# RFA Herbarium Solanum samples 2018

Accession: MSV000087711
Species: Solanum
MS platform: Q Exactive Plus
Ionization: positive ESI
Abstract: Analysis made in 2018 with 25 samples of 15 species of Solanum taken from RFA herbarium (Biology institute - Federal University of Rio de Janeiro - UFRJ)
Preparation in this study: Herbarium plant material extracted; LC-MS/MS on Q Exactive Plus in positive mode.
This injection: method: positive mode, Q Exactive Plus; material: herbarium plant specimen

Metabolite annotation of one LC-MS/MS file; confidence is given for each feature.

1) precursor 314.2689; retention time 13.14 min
(81.070 14) (C6H9+);
(95.086 17) (C7H11+);
(123.117 12) (C9H15+);
(135.117 12) (C10H15+);
(153.127 10) (C10H17O+);
(170.117 14) (C9H16NO2+);
(172.133 23) (C9H18NO2+);
(186.149 22) (C10H20NO2+);
(187.133 23) (C10H19O3+);
(261.221 21) (C18H29O+);
(278.246 14);
(279.232 67) (C18H31O2+);
(296.258 100) (C18H34NO2+);
(314.269 11) (C18H36NO3+ (precursor))
Assignment: Ion formula C18H36NO3+; adduct and structure open.

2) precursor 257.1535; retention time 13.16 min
(145.101 3);
(187.111 4);
(197.096 5) (C14H13O+);
(197.132 8) (C15H17+);
(199.112 100) (C14H15O+);
(239.143 7) (C17H19O+);
(239.178 2);
(240.096 77);
(242.075 2);
(257.154 20) (C17H21O2+ (precursor))
Assignment: Ion formula C17H21O2+; adduct and structure open.

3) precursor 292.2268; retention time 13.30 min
(57.071 21) (C4H9+);
(107.085 7) (C8H11+);
(126.092 10) (C7H12NO+);
(127.112 27) (C8H15O+);
(149.096 40) (C10H13O+);
(163.112 7) (C11H15O+);
(166.122 18) (C10H16NO+);
(177.127 10) (C12H17O+);
(179.143 34) (C12H19O+);
(247.206 17) (C17H27O+);
(264.203 7);
(274.189 18);
(275.200 100) (C18H27O2+);
(292.227 69) (C18H30NO2+ (precursor))
Assignment: Ion formula probably C18H30NO2+.

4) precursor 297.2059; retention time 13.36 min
(71.086 6) (C5H11+);
(81.070 5) (C6H9+);
(95.086 6) (C7H11+);
(99.081 7) (C6H11O+);
(113.096 6) (C7H13O+);
(125.060 8) (C7H9O2+);
(181.122 6) (C11H17O2+);
(195.138 8) (C12H19O2+);
(209.154 4) (C13H21O2+);
(233.190 17) (C16H25O+);
(251.200 47) (C16H27O2+);
(279.195 100) (C17H27O3+);
(279.231 25);
(297.206 50) (C17H29O4+ (precursor))
Assignment: Ion formula C17H29O4+; adduct and structure open.

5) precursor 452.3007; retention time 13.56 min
(67.929 30);
(83.086 9) (C6H11+);
(97.101 23) (C7H13+);
(121.101 8) (C9H13+);
(135.117 12) (C10H15+);
(147.044 100) (C9H7O2+);
(165.054 20) (C9H9O3+);
(165.128 8) (C11H17O+);
(217.194 17) (C16H25+);
(235.205 33) (C16H27O+);
(253.216 60) (C16H29O2+);
(271.226 81) (C16H31O3+);
(417.262 10);
(435.277 8)
Assignment: C25H42NO6+; most likely C25H38O6 as [M+NH4]+. No structure assigned.

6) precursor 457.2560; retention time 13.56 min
(67.927 3);
(75.106 1);
(94.858 1);
(166.092 1);
(179.146 1);
(187.036 13) (C9H8NaO3+);
(204.222 1);
(293.208 17) (C16H30NaO3+);
(349.081 1);
(385.061 1);
(457.255 100) (C25H38NaO6+ (precursor))
Assignment: C25H38NaO6+; most likely C25H38O6 as [M+Na]+. No structure assigned.

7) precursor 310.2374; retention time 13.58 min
(85.102 12) (C6H13+);
(113.096 19) (C7H13O+);
(133.101 5) (C10H13+);
(163.112 17) (C11H15O+);
(165.127 9) (C11H17O+);
(170.117 9) (C9H16NO2+);
(223.133 8) (C13H19O3+);
(247.205 20) (C17H27O+);
(265.216 8) (C17H29O2+);
(275.200 40) (C18H27O2+);
(292.198 5);
(292.227 35) (C18H30NO2+);
(293.211 100) (C18H29O3+);
(310.237 41) (C18H32NO3+ (precursor))
Assignment: Ion formula C18H32NO3+; adduct and structure open.

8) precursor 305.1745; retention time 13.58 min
(67.055 7) (C5H7+);
(81.070 5) (C6H9+);
(95.013 5) (C5H3O2+);
(95.049 100) (C6H7O+);
(107.049 4) (C7H7O+);
(123.044 15) (C7H7O2+);
(163.111 6) (C11H15O+);
(173.096 2);
(175.075 5) (C11H11O2+);
(191.106 11) (C12H15O2+);
(231.138 14) (C15H19O2+);
(287.164 49) (C18H23O3+);
(287.198 2);
(305.178 41) (C18H25O4+ (precursor))
Assignment: Ion formula C18H25O4+; adduct and structure open.

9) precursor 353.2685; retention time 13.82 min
(67.055 10) (C5H7+);
(81.070 19) (C6H9+);
(95.086 18) (C7H11+);
(109.101 17) (C8H13+);
(121.101 13) (C9H13+);
(123.117 10) (C9H15+);
(135.117 15) (C10H15+);
(149.132 11) (C11H17+);
(163.148 10) (C12H19+);
(173.132 9) (C13H17+);
(243.210 23) (C18H27+);
(261.221 100) (C18H29O+);
(335.256 10);
(353.268 93) (C21H37O4+ (precursor))
Assignment: C21H37O4+; most likely C21H36O4 as [M+H]+. No structure assigned. Class: Fatty Acyls.

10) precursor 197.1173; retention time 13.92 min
(69.070 10) (C5H9+);
(81.034 100) (C5H5O+);
(83.050 5) (C5H7O+);
(83.086 4) (C6H11+);
(91.055 8) (C7H7+);
(95.049 5) (C6H7O+);
(97.065 12) (C6H9O+);
(105.070 3);
(119.086 4) (C9H11+);
(133.101 14) (C10H13+);
(151.112 7) (C10H15O+);
(161.096 11) (C11H13O+);
(179.106 34) (C11H15O2+);
(197.117 28) (C11H17O3+ (precursor))
Assignment: C11H17O3+; most likely C11H16O3 as [M+H]+. No structure assigned.
Candidates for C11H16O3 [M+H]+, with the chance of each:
  0.15 7-(furan-2-yl)heptanoic acid, O=C(O)CCCCCCc1ccco1 (in silico)
  0.85 something else

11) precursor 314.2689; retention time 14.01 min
(57.071 9) (C4H9+);
(71.086 13) (C5H11+);
(81.070 13) (C6H9+);
(85.102 6) (C6H13+);
(95.086 14) (C7H11+);
(107.085 7) (C8H11+);
(121.101 7) (C9H13+);
(141.127 12) (C9H17O+);
(142.123 7);
(155.143 28) (C10H19O+);
(251.237 17) (C17H31O+);
(261.221 14) (C18H29O+);
(279.231 59) (C18H31O2+);
(296.258 100) (C18H34NO2+)
Assignment: Ion formula C18H36NO3+; adduct and structure open.

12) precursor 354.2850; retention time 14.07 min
(59.050 8) (C3H7O+);
(87.044 5) (C4H7O2+);
(101.096 3);
(103.076 100) (C5H11O2+);
(119.070 4) (C5H11O3+);
(121.086 3);
(163.133 5) (C8H19O3+);
(175.133 14) (C9H19O3+);
(354.284 12) (C17H40NO6+ (precursor))
Assignment: C17H40NO6+; most likely C17H36O6 as [M+NH4]+. No structure assigned. Class: Organooxygen compounds.
Candidates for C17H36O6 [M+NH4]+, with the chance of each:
  0.42 CCCCOCCOCCOCOCCOCCOCCCC
  0.58 something else

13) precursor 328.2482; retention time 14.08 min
(125.096 100) (C8H13O+);
(187.133 8) (C10H19O3+);
(211.133 7) (C12H19O3+);
(292.224 32);
(293.211 4);
(311.222 5) (C18H31O4+)
Assignment: Ion formula C18H34NO4+; adduct and structure open.

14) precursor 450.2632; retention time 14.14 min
(67.943 26);
(132.044 15) (C8H6NO+);
(174.055 37) (C10H8NO2+);
(174.091 15) (C11H12NO+);
(268.134 11) (C17H18NO2+);
(334.181 11) (C22H24NO2+);
(374.211 30) (C25H28NO2+);
(386.248 16) (C27H32NO+);
(392.222 14) (C25H30NO3+);
(404.257 18) (C27H34NO2+);
(409.047 11);
(414.242 40) (C28H32NO2+);
(432.254 100) (C28H34NO3+);
(450.263 57) (C28H36NO4+ (precursor))
Assignment: Ion formula C28H36NO4+; adduct and structure open.

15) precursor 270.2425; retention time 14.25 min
(57.071 36) (C4H9+);
(69.070 41) (C5H9+);
(81.070 28) (C6H9+);
(83.086 44) (C6H11+);
(95.086 34) (C7H11+);
(97.101 32) (C7H13+);
(109.101 24) (C8H13+);
(111.117 26) (C8H15+);
(127.112 44) (C8H15O+);
(217.195 64) (C16H25+);
(235.205 59) (C16H27O+);
(252.232 32) (C16H30NO+);
(253.216 31) (C16H29O2+);
(270.242 100) (C16H32NO2+ (precursor))
Assignment: Ion formula C16H32NO2+; adduct and structure open.

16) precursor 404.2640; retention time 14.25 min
(68.076 10);
(71.086 9) (C5H11+);
(81.070 6) (C6H9+);
(95.086 4) (C7H11+);
(99.081 19) (C6H11O+);
(139.112 18) (C9H15O+);
(151.112 12) (C10H15O+);
(161.133 5) (C12H17+);
(277.216 65) (C18H29O2+);
(295.226 100) (C18H31O3+);
(323.221 8) (C19H31O4+);
(341.233 10) (C19H33O5+);
(369.226 6) (C20H33O6+);
(387.237 6) (C20H35O7+)
Assignment: C20H38NO7+; most likely C20H34O7 as [M+NH4]+. No structure assigned.

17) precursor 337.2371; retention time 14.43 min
(57.034 8) (C3H5O+);
(81.070 25) (C6H9+);
(97.101 14) (C7H13+);
(107.086 11) (C8H11+);
(119.086 14) (C9H11+);
(125.096 19) (C8H13O+);
(145.101 11) (C11H13+);
(147.080 11) (C10H11O+);
(153.091 9) (C9H13O2+);
(217.143 27) (C11H21O4+);
(273.185 52) (C18H25O2+);
(291.195 25) (C18H27O3+);
(319.227 100) (C20H31O3+);
(337.233 15) (C20H33O4+ (precursor))
Assignment: Ion formula C20H33O4+; adduct and structure open.

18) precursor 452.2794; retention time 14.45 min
(67.937 3);
(174.055 100) (C10H8NO2+);
(237.148 7) (C14H21O3+);
(252.175 13) (C18H22N+);
(406.273 11) (C27H36NO2+);
(424.283 14);
(434.267 5);
(452.279 32) (C28H38NO4+ (precursor))
Assignment: Ion formula C28H38NO4+; adduct and structure open.

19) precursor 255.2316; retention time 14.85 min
(57.071 82) (C4H9+);
(69.070 53) (C5H9+);
(71.086 70) (C5H11+);
(83.086 62) (C6H11+);
(85.102 38) (C6H13+);
(95.086 39) (C7H11+);
(97.102 54) (C7H13+);
(121.101 38) (C9H13+);
(135.117 52) (C10H15+);
(139.112 39) (C9H15O+);
(149.132 50);
(163.148 36);
(219.210 100) (C16H27+);
(237.221 58) (C16H29O+)
Assignment: Ion formula C16H31O2+; adduct and structure open. Class: Fatty Acyls.

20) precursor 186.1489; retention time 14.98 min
(55.055 6) (C4H7+);
(67.055 52) (C5H7+);
(71.050 35) (C4H7O+);
(81.070 100) (C6H9+);
(83.086 6) (C6H11+);
(85.065 65) (C5H9O+);
(91.055 13) (C7H7+);
(107.086 12) (C8H11+);
(109.101 24) (C8H13+);
(123.117 68) (C9H15+);
(133.101 56) (C10H13+);
(151.111 46) (C10H15O+);
(169.122 39) (C10H17O2+);
(186.149 31) (C10H20NO2+ (precursor))
Assignment: Ion formula C10H20NO2+; adduct and structure open.

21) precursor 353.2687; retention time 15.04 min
(67.055 11) (C5H7+);
(81.070 18) (C6H9+);
(95.086 20) (C7H11+);
(109.101 16) (C8H13+);
(121.101 14) (C9H13+);
(123.117 12) (C9H15+);
(135.117 18) (C10H15+);
(149.132 13) (C11H17+);
(163.148 12) (C12H19+);
(173.132 10) (C13H17+);
(243.211 25) (C18H27+);
(261.221 100) (C18H29O+);
(335.257 9);
(353.268 96) (C21H37O4+ (precursor))
Assignment: [M+H]+ of MG 18:3, C21H36O4.

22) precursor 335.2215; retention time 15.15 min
(57.034 12) (C3H5O+);
(67.055 10) (C5H7+);
(97.102 16) (C7H13+);
(107.086 12) (C8H11+);
(125.096 24) (C8H13O+);
(135.080 14) (C9H11O+);
(153.091 10) (C9H13O2+);
(159.080 33) (C11H11O+);
(217.143 26) (C11H21O4+);
(233.153 19) (C15H21O2+);
(253.159 9) (C18H21O+);
(271.169 31) (C18H23O2+);
(289.179 100) (C18H25O3+);
(335.220 27) (C20H31O4+ (precursor))
Assignment: Ion formula C20H31O4+; adduct and structure open.

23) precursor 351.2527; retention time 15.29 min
(81.070 6) (C6H9+);
(93.070 7) (C7H9+);
(105.070 6) (C8H9+);
(107.086 5) (C8H11+);
(121.101 9) (C9H13+);
(133.101 10) (C10H13+);
(135.117 11) (C10H15+);
(147.117 13) (C11H15+);
(149.132 7) (C11H17+);
(161.132 12) (C12H17+);
(175.148 6) (C13H19+);
(241.195 13) (C18H25+);
(259.205 46) (C18H27O+);
(351.252 100) (C21H35O4+ (precursor))
Assignment: Ion formula C21H35O4+; adduct and structure open.

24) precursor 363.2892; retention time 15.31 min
(95.086 18) (C7H11+);
(107.086 28) (C8H11+);
(109.102 23) (C8H13+);
(121.101 15) (C9H13+);
(149.132 47) (C11H17+);
(167.143 22) (C11H19O+);
(173.133 29) (C13H17+);
(179.143 12) (C12H19O+);
(191.143 48) (C13H19O+);
(209.153 100) (C13H21O2+);
(223.169 16) (C14H23O2+);
(327.268 17) (C23H35O+);
(345.279 30) (C23H37O2+);
(363.289 85) (C23H39O3+ (precursor))
Assignment: Ion formula probably C23H39O3+.

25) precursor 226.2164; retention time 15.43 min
(69.070 22) (C5H9+);
(83.086 14) (C6H11+);
(95.086 13) (C7H11+);
(97.102 16) (C7H13+);
(100.076 10) (C5H10NO+);
(109.101 11) (C8H13+);
(111.117 13) (C8H15+);
(114.092 12) (C6H12NO+);
(121.101 11) (C9H13+);
(135.117 14);
(161.969 10);
(191.179 41) (C14H23+);
(209.190 29) (C14H25O+);
(226.216 100) (C14H28NO+ (precursor))
Assignment: Ion formula C14H28NO+; adduct and structure open. Class: Fatty Acyls.

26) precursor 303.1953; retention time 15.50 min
(185.133 2);
(189.091 32) (C12H13O2+);
(191.106 6) (C12H15O2+);
(201.091 3);
(215.107 29) (C14H15O2+);
(217.122 4);
(225.127 6) (C16H17O+);
(229.123 3);
(241.195 10) (C18H25+);
(243.137 2);
(249.163 5);
(267.174 24) (C19H23O+);
(285.185 100) (C19H25O2+);
(303.194 20) (C19H27O3+ (precursor))
Assignment: C19H27O3+; most likely C19H26O3 as [M+H]+. No structure assigned.

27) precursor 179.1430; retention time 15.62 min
(67.055 19) (C5H7+);
(79.055 16) (C6H7+);
(81.070 27) (C6H9+);
(83.050 11) (C5H7O+);
(83.086 8) (C6H11+);
(91.055 14) (C7H7+);
(93.070 13) (C7H9+);
(95.086 25) (C7H11+);
(97.065 15) (C6H9O+);
(105.070 9) (C8H9+);
(119.086 16) (C9H11+);
(133.101 16) (C10H13+);
(161.132 21) (C12H17+);
(179.143 100) (C12H19O+ (precursor))
Assignment: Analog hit: 12-Hydroxy lauric acid | O=C(O)CCCCCCCCCCCO | [M+H-2H2O]+ | delta -2.0157 | -H2. Ion formula C12H19O+. The link is tentative.

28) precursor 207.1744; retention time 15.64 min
(57.071 36) (C4H9+);
(68.030 4);
(85.065 62) (C5H9O+);
(105.070 10) (C8H9+);
(107.086 100) (C8H11+);
(115.964 15);
(119.086 3);
(133.101 8) (C10H13+);
(133.974 7);
(156.990 4);
(165.991 3);
(184.001 6);
(189.164 8) (C14H21+);
(207.174 27) (C14H23O+ (precursor))
Assignment: Ion formula C14H23O+; adduct and structure open.

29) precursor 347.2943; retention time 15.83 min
(81.070 27) (C6H9+);
(95.086 46) (C7H11+);
(109.101 45) (C8H13+);
(121.101 53) (C9H13+);
(127.112 53) (C8H15O+);
(133.101 32) (C10H13+);
(135.117 48) (C10H15+);
(153.127 34) (C10H17O+);
(163.148 37) (C12H19+);
(189.163 40) (C14H21+);
(243.210 29) (C18H27+);
(311.273 26) (C23H35+);
(329.283 93) (C23H37O+);
(347.294 100) (C23H39O2+ (precursor))
Assignment: Ion formula C23H39O2+; adduct and structure open.

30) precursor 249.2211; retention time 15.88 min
(67.055 8) (C5H7+);
(69.071 8) (C5H9+);
(81.034 7) (C5H5O+);
(81.070 12) (C6H9+);
(93.070 7) (C7H9+);
(95.049 10) (C6H7O+);
(95.086 7) (C7H11+);
(97.101 6) (C7H13+);
(109.101 11) (C8H13+);
(133.101 7) (C10H13+);
(151.111 32) (C10H15O+);
(165.127 7) (C11H17O+);
(231.210 6) (C17H27+);
(249.221 100) (C17H29O+ (precursor))
Assignment: Ion formula C17H29O+; adduct and structure open.
